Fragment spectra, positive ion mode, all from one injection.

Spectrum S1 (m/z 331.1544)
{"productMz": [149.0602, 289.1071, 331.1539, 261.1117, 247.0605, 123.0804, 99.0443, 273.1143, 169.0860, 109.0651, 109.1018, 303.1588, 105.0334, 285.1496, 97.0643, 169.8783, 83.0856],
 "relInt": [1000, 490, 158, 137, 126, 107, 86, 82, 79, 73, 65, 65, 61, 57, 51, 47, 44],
 "annotation": ["C9H9O2+ (loss of C10H14O3)", "C16H17O5+ (loss of C3H6)", "C19H23O5+ (precursor)", "C15H17O4+ (loss of C4H6O)", "C13H11O5+ (loss of C6H12)", "", "C5H7O2+", "", "C9H13O3+ (loss of C10H10O2)", "C7H9O+", "C8H13+", "C18H23O4+ (loss of CO)", "C7H5O+", "C18H21O3+ (loss of CH2O2)", "C6H9O+", "", "C6H11+"]}
Annotation: The ion is C19H23O5+. Observed at 5.8 min.

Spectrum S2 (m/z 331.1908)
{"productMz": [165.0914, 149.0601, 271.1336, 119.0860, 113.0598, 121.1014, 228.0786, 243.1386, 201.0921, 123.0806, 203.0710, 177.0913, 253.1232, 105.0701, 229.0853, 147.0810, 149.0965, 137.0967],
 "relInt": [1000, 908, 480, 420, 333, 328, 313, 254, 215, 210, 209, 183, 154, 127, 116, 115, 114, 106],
 "annotation": ["C10H13O2+ (loss of C10H14O2)", "C9H9O2+ (loss of C11H18O2)", "C17H19O3+ (loss of C3H8O)", "C9H11+", "C6H9O2+", "C9H13+", "C14H12O3+•", "C16H19O2+ (loss of C4H8O2)", "C13H13O2+ (loss of C7H14O2)", "", "C12H11O3+ (loss of C8H16O)", "C11H13O2+ (loss of C9H14O2)", "C17H17O2+ (loss of C3H10O2)", "C8H9+", "", "C10H11O+ (loss of C10H16O3)", "C10H13O+ (loss of C10H14O3)", "C9H13O+ (loss of C11H14O3)"]}
Annotation: The ion is C20H27O4+. Observed at 5.5 min.

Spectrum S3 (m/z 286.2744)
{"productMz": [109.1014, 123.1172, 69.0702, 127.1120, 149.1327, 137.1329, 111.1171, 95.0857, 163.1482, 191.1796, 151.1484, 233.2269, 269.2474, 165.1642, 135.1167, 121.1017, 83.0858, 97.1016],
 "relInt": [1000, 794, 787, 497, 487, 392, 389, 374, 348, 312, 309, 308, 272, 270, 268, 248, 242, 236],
 "annotation": ["C8H13+ (loss of C9H23NO2)", "C9H15+ (loss of C8H21NO2)", "C5H9+", "C8H15O+ (loss of C9H21NO)", "C11H17+ (loss of C6H19NO2)", "C10H17+ (loss of C7H19NO2)", "C8H15+ (loss of C9H21NO2)", "C7H11+ (loss of C10H25NO2)", "", "C14H23+ (loss of C3H13NO2)", "C11H19+ (loss of C6H17NO2)", "C17H29+ (loss of 2 H2O + NH3)", "C17H33O2+ (loss of NH3)", "", "C10H15+ (loss of C7H21NO2)", "C9H13+ (loss of C8H23NO2)", "C6H11+", "C7H13+ (loss of C10H23NO2)"]}
Annotation: Likely formula C17H32O2 ([M+NH4]+, ion C17H36NO2+). Observed at 6.2 min.

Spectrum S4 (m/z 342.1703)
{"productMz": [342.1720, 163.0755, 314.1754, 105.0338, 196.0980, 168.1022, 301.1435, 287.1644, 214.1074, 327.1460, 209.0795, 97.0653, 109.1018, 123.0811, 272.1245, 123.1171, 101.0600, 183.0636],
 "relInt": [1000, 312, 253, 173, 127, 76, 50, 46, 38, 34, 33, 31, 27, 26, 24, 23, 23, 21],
 "annotation": ["C20H24NO4+ (precursor)", "C10H11O2+ (loss of C10H13NO2)", "C19H24NO3+ (loss of CO)", "C7H5O+", "C10H14NO3+ (loss of C10H10O)", "C9H14NO2+ (loss of C11H10O2)", "C18H21O4+ (loss of C2H3N)", "C18H23O3+ (loss of C2HNO)", "C10H16NO4+ (loss of C10H8)", "C19H21NO4+•", "", "C6H9O+", "C8H13+", "", "", "C9H15+", "C5H9O2+", ""]}
Annotation: The ion is C20H24NO4+. Observed at 6.1 min.

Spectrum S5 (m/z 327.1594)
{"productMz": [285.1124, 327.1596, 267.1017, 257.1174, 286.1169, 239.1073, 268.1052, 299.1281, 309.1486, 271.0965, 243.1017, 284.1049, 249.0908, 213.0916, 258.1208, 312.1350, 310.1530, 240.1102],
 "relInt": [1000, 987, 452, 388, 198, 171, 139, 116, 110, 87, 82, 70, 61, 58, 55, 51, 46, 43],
 "annotation": ["C17H17O4+ (loss of C3H6)", "C20H23O4+ (precursor)", "C17H15O3+ (loss of C3H8O)", "C16H17O3+ (loss of C4H6O)", "", "C16H15O2+ (loss of C4H8O2)", "", "C18H19O4+ (loss of C2H4)", "C20H21O3+ (loss of H2O)", "C16H15O4+ (loss of C4H8)", "C15H15O3+ (loss of C5H8O)", "", "C17H13O2+ (loss of C3H10O2)", "C14H13O2+ (loss of C6H10O2)", "", "", "", ""]}
Annotation: The ion is C20H23O4+. Observed at 6.1 min.

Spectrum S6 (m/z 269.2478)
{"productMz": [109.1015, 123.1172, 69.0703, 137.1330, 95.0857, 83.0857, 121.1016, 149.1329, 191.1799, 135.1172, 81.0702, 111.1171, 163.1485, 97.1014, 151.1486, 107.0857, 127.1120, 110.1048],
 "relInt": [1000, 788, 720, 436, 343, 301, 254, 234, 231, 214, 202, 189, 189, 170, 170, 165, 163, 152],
 "annotation": ["C8H13+ (loss of C9H20O2)", "C9H15+ (loss of C8H18O2)", "C5H9+", "C10H17+ (loss of C7H16O2)", "C7H11+ (loss of C10H22O2)", "C6H11+ (loss of C11H22O2)", "C9H13+ (loss of C8H20O2)", "", "C14H23+ (loss of C3H10O2)", "C10H15+ (loss of C7H18O2)", "C6H9+ (loss of C11H24O2)", "C8H15+ (loss of C9H18O2)", "", "C7H13+ (loss of C10H20O2)", "C11H19+ (loss of C6H14O2)", "C8H11+ (loss of C9H22O2)", "C8H15O+ (loss of C9H18O)", ""]}
Annotation: Likely formula C17H32O2 ([M+H]+, ion C17H33O2+). Observed at 6.1 min.
Ranked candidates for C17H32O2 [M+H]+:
- CC(O)CC1C(C)(O)CCC2C(C)(C)CCCC21C (0.16)
- none of these (0.84)

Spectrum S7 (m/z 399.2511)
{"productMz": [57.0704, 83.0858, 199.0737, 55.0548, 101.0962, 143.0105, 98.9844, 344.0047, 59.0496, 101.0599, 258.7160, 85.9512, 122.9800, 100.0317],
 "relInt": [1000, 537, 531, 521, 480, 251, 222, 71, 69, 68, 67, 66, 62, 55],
 "annotation": ["C4H9+ (*CCCC)", "C6H11+", "C6H16O5P+", "C4H7+", "C6H13O+ (*CCOCCCC)", "C2H8O5P+", "H4O4P+", "", "C3H7O+", "", "", "", "", ""]}
Annotation: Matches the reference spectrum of Tri(butoxyethyl)phosphate. Formula C18H39O7P, ion [M+H]+, structure CCCCOCCOP(=O)(OCCOCCCC)OCCOCCCC. Belongs to Organic acids and derivatives > Organic phosphoric acids and derivatives. Observed at 6.0 min.

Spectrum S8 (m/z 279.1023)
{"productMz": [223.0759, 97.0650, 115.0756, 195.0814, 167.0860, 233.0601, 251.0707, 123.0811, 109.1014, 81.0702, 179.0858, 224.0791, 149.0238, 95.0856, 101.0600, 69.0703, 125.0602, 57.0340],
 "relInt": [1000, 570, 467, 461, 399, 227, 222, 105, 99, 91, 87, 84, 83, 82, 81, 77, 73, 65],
 "annotation": ["C15H11O2+ (loss of C3H4O)", "C6H9O+ (loss of C12H6O2)", "", "C14H11O+ (loss of C4H4O2)", "C13H11+ (loss of C5H4O3)", "C16H9O2+ (loss of C2H6O)", "C16H11O3+ (loss of C2H4)", "", "", "C6H9+ (loss of C12H6O3)", "C14H11+ (loss of C4H4O3)", "", "C8H5O3+ (loss of C10H10)", "", "", "", "C7H9O2+ (loss of C11H6O)", "C3H5O+"]}
Annotation: The ion is C18H15O3+. Observed at 5.7 min.
Ranked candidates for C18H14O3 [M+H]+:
- 2-ethoxy-3-phenylnaphthalene-1,4-dione, CCOC1=C(c2ccccc2)C(=O)c2ccccc2C1=O (0.10)
- 2-ethoxy-6-phenylnaphthalene-1,4-dione, CCOC1=CC(=O)c2cc(-c3ccccc3)ccc2C1=O (0.06)
- 2-ethoxy-5-phenylnaphthalene-1,4-dione, CCOC1=CC(=O)c2c(cccc2-c2ccccc2)C1=O (0.04)
- none of these (0.80)

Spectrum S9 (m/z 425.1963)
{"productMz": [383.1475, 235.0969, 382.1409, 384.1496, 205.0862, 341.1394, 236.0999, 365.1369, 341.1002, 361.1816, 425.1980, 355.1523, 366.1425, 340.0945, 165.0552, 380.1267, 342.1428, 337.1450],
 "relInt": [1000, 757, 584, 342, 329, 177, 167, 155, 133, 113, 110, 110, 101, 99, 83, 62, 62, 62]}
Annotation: Unknown. Observed at 5.9 min.

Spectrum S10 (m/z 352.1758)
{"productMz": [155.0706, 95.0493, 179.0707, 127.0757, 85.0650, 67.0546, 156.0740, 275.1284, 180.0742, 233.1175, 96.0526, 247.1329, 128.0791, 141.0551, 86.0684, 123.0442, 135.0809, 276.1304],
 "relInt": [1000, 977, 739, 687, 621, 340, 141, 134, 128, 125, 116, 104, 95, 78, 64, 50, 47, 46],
 "annotation": ["C8H11O3+ (loss of C10H15NO3)", "C6H7O+", "C10H11O3+ (loss of C8H15NO3)", "C7H11O2+", "C5H9O+", "C5H7+", "", "C16H19O4+ (loss of C2H7NO2)", "", "C14H17O3+ (loss of C4H9NO3)", "", "C15H19O3+ (loss of C3H7NO3)", "", "C7H9O3+", "", "C7H7O2+", "C9H11O+", ""]}
Annotation: Likely formula C18H22O6 ([M+NH4]+, ion C18H26NO6+). Observed at 5.5 min.

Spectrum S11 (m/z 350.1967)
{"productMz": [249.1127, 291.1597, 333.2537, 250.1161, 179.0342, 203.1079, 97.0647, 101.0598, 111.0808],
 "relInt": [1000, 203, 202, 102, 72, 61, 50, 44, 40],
 "annotation": ["C14H17O4+ (loss of C5H11NO)", "C17H23O4+ (loss of C2H5NO)", "", "", "C9H7O4+ (loss of C10H21NO)", "C13H15O2+ (loss of C6H13NO3)", "C6H9O+", "C5H9O2+", "C7H11O+"]}
Annotation: Likely formula C19H24O5 ([M+NH4]+, ion C19H28NO5+). Likely class: Coumarins and derivatives. Observed at 5.7 min.

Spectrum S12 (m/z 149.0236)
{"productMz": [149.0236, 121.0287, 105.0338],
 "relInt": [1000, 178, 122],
 "annotation": ["C8H5O3+ (precursor)", "C7H5O2+ (loss of CO)", "C7H5O+ (loss of CO2)"]}
Annotation: The ion is C8H5O3+. Observed at 6.1 min.

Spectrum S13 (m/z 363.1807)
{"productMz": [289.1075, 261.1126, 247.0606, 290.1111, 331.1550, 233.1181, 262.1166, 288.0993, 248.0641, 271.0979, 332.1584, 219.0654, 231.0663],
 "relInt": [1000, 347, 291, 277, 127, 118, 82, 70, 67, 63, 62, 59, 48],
 "annotation": ["C16H17O5+ (loss of C4H10O)", "C15H17O4+ (loss of C5H10O2)", "C13H11O5+ (loss of C7H16O)", "", "C19H23O5+ (loss of CH4O)", "C14H17O3+ (loss of C6H10O3)", "", "", "", "", "", "C12H11O4+ (loss of C8H16O2)", "C13H11O4+ (loss of C7H16O2)"]}
Annotation: Likely formula C20H26O6 ([M+H]+, ion C20H27O6+). Observed at 5.8 min.

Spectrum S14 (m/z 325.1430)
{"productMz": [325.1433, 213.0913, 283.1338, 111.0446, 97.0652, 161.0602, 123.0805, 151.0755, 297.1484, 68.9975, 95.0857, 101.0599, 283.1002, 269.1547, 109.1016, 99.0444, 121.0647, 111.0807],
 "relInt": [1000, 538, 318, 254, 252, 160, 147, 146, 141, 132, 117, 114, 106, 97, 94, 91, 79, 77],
 "annotation": ["C20H21O4+ (precursor)", "C14H13O2+ (loss of C6H8O2)", "C18H19O3+ (loss of C2H2O)", "C6H7O2+", "C6H9O+", "C10H9O2+ (loss of C10H12O2)", "", "C9H11O2+ (loss of C11H10O2)", "C19H21O3+ (loss of CO)", "C3HO2+", "C7H11+", "C5H9O2+", "", "C18H21O2+ (loss of C2O2)", "C8H13+", "C5H7O2+", "C8H9O+", "C7H11O+"]}
Annotation: The ion is C20H21O4+. Observed at 5.7 min.

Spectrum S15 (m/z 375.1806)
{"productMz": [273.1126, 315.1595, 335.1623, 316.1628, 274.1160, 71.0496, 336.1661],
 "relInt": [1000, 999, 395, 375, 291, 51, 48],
 "annotation": ["C16H17O4+ (loss of C5H10O2)", "C19H23O4+ (loss of C2H4O2)", "", "", "", "C4H7O+", ""]}
Annotation: Likely formula C21H26O6 ([M+H]+, ion C21H27O6+). Observed at 5.7 min.

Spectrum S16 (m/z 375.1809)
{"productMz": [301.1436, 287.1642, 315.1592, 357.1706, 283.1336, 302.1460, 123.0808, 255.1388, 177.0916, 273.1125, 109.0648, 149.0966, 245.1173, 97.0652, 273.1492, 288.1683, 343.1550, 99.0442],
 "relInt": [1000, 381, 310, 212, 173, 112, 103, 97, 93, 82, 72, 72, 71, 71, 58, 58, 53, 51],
 "annotation": ["C18H21O4+ (loss of C3H6O2)", "C18H23O3+ (loss of C3H4O3)", "C19H23O4+ (loss of C2H4O2)", "C21H25O5+ (loss of H2O)", "C18H19O3+ (loss of C3H8O3)", "", "", "C17H19O2+ (loss of C4H8O4)", "C11H13O2+ (loss of C10H14O4)", "C16H17O4+ (loss of C5H10O2)", "C7H9O+", "C10H13O+", "C15H17O3+ (loss of C6H10O3)", "C6H9O+", "C17H21O3+ (loss of C4H6O3)", "", "C20H23O5+ (loss of CH4O)", "C5H7O2+"]}
Annotation: The ion is C21H27O6+. Observed at 6.1 min.

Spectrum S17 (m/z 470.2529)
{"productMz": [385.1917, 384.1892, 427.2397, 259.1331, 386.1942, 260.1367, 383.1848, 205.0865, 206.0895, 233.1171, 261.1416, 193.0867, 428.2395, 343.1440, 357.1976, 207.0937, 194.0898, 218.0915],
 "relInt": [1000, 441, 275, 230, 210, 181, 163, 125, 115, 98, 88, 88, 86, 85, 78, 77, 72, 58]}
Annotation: Unassigned. Observed at 5.5 min.

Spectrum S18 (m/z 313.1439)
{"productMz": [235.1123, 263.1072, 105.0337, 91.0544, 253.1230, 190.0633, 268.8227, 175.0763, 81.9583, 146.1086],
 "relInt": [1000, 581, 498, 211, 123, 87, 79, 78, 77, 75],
 "annotation": ["C17H15O+ (loss of C2H6O3)", "C18H15O2+ (loss of CH6O2)", "C7H5O+", "C7H7+", "C17H17O2+ (loss of C2H4O2)", "", "", "C11H11O2+ (loss of C8H10O2)", "", ""]}
Annotation: Likely formula C19H20O4 ([M+H]+, ion C19H21O4+). Observed at 5.5 min.

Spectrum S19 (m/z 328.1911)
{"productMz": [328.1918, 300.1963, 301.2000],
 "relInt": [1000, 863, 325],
 "annotation": ["C20H26NO3+ (precursor)", "C19H26NO2+ (loss of CO)", ""]}
Annotation: The ion is C20H26NO3+. Observed at 5.9 min.

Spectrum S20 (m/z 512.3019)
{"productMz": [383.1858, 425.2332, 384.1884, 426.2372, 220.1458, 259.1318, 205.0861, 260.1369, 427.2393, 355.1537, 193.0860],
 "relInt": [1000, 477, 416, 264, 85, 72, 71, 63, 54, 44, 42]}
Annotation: Unknown. Observed at 5.5 min.

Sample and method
Organism or sample type: Homo sapiens
Instrument: Q Exactive
Method: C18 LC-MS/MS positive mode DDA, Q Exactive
Treatment: peroxymonosulfate bleaching
Material: tooth crown (enamel and dentin)
Title: phase 3 300 human teeth samples
